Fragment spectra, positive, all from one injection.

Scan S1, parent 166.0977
strong (>30%): 124.0872 [C6H10N3+ loss of C2H2O] 166.0974 [C8H12N3O+ precursor]
medium (5-30%): 125.0824 83.0609 [C4H7N2+ loss of C4H5NO] 84.0449 [C4H6NO+ loss of C4H6N2] 107.0608 [C6H7N2+ loss of C2H5NO] 125.0713 [C6H9N2O+ loss of C2H3N] 123.0919 [C7H11N2+ loss of HNCO] 148.0868 [C8H10N3+ loss of H2O]
weak (<5%): 97.0765 [C5H9N2+ loss of C3H3NO] 149.0823 111.0920 56.0502 142.9672 109.0765 120.0560 149.1072 84.0813
Call: The ion is C8H12N3O+. It comes off at 10.2 min.

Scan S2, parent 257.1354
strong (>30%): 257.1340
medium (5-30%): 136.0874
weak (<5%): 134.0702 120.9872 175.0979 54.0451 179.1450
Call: No confident match or formula. It comes off at 10.2 min.

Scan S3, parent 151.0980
strong (>30%): 111.0794 151.0976 [C7H11N4+ precursor] 110.0716 [C5H8N3+ loss of C2H3N]
medium (5-30%): 124.0871 [C6H10N3+ loss of HCN] 134.0713 [C7H8N3+ loss of NH3] 68.0501 [C4H6N+ loss of C3H5N3] 69.0453 [C3H5N2+ loss of C4H6N2] 83.0609 [C4H7N2+ loss of C3H4N2] 109.0763 [C6H9N2+ loss of CH2N2] 93.0452 [C5H5N2+ loss of C2H6N2] 82.0657 [C5H8N+ loss of C2H3N3] 84.0561 [C3H6N3+ loss of C4H5N] 67.0297 [C3H3N2+ loss of C4H8N2]
weak (<5%): 107.0606 [C6H7N2+ loss of CH4N2] 108.0560 81.0452 56.0502 58.0658
Call: The ion is C7H11N4+. It comes off at 10.3 min.

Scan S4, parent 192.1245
strong (>30%): 192.1244 [C9H14N5+ precursor] 110.0716 [C5H8N3+ loss of C4H6N2] 151.0978 [C7H11N4+ loss of C2H3N]
medium (5-30%): 175.0979 [C9H11N4+ loss of NH3] 112.0873 [C5H10N3+ loss of C4H4N2] 150.1022 [C8H12N3+ loss of CH2N2] 109.0763 [C6H9N2+ loss of C3H5N3] 149.0822 [C7H9N4+ loss of C2H5N] 134.0715 [C7H8N3+ loss of C2H6N2] 111.0796 124.0872 [C6H10N3+ loss of C3H4N2] 83.0609 [C4H7N2+] 68.0501 [C4H6N+] 152.1057 [C7H12N4+•] 95.0608 [C5H7N2+ loss of C4H7N3] 108.0560 [C5H6N3+ loss of C4H8N2] 122.0714 [C6H8N3+ loss of C3H6N2] 81.0454 [C4H5N2+]
Call: The ion is C9H14N5+. It comes off at 10.3 min.

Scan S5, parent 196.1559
strong (>30%): 112.0872 [C5H10N3+ loss of C4H8N2] 196.1555 [C9H18N5+ precursor] 138.1024 [C7H12N3+ loss of C2H6N2] 179.1292 [C9H15N4+ loss of NH3] 70.0657 [C4H8N+] 111.0921 [C6H11N2+ loss of C3H7N3] 114.1029 [C5H12N3+ loss of C4H6N2] 153.1133 [C7H13N4+ loss of C2H5N] 85.0766 [C4H9N2+] 97.0767 [C5H9N2+ loss of C4H9N3] 72.0814 [C4H10N+]
medium (5-30%): 155.1289 [C7H15N4+ loss of C2H3N] 109.0761 [C6H9N2+ loss of C3H9N3] 136.0868 [C7H10N3+ loss of C2H8N2] 124.0869 [C6H10N3+ loss of C3H8N2] 59.0611 [C2H7N2+] 95.0608 [C5H7N2+] 110.0716 [C5H8N3+ loss of C4H10N2]
Call: The ion is C9H18N5+. It comes off at 10.2 min.

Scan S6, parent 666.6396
strong (>30%): 311.2941 [C20H39O2+] 666.6397 [C42H84NO4+ precursor]
medium (5-30%): 57.0706 [C4H9+] 95.0857 [C7H11+] 71.0862 [C5H11+]
weak (<5%): 69.0705 [C5H9+] 59.0500 83.0860 85.1016
Call: The ion is C42H84NO4+. Class: Fatty Acyls. It comes off at 10.2 min.

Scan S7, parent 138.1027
strong (>30%): 138.1026 [C7H12N3+ precursor]
medium (5-30%): 56.0502 [C3H6N+ loss of C4H6N2] 97.0765 [C5H9N2+ loss of C2H3N] 121.0762 [C7H9N2+ loss of NH3] 95.0608 [C5H7N2+ loss of C2H5N] 70.0658 [C4H8N+ loss of C3H4N2] 80.0500 [C5H6N+ loss of C2H6N2] 83.0609 [C4H7N2+ loss of C3H5N] 94.0656 [C6H8N+ loss of CH4N2]
weak (<5%): 96.0560 [C4H6N3+ loss of C3H6] 68.0501 [C4H6N+ loss of C3H6N2] 111.0919 [C6H11N2+ loss of HCN] 96.0812 [C6H10N+ loss of CH2N2] 69.0453 [C3H5N2+ loss of C4H7N] 81.0453 [C4H5N2+ loss of C3H7N] 97.0400 110.0715 [C5H8N3+ loss of C2H4] 82.0657 [C5H8N+ loss of C2H4N2]
Call: The ion is C7H12N3+. It comes off at 10.3 min.

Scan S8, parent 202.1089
strong (>30%): 161.0822 [C8H9N4+ loss of C2H3N] 202.1088 [C10H12N5+ precursor]
medium (5-30%): 120.0558 [C6H6N3+ loss of C4H6N2] 179.0928 93.0452 [C5H5N2+] 134.0713 [C7H8N3+ loss of C3H4N2] 79.0297 [C4H3N2+] 162.0901 121.0638 175.0978 [C9H11N4+ loss of HCN] 68.0501 [C4H6N+]
weak (<5%): 95.0608 [C5H7N2+] 122.0715 [C6H8N3+ loss of C4H4N2] 119.0604 [C7H7N2+ loss of C3H5N3] 81.0452 107.0607 96.0448 67.0298
Call: The ion is C10H12N5+. It comes off at 10.2 min.

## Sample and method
Acquired on: Q Exactive
Method: polar C18, positive mode, Q Exactive
Run type: pooled QC
Data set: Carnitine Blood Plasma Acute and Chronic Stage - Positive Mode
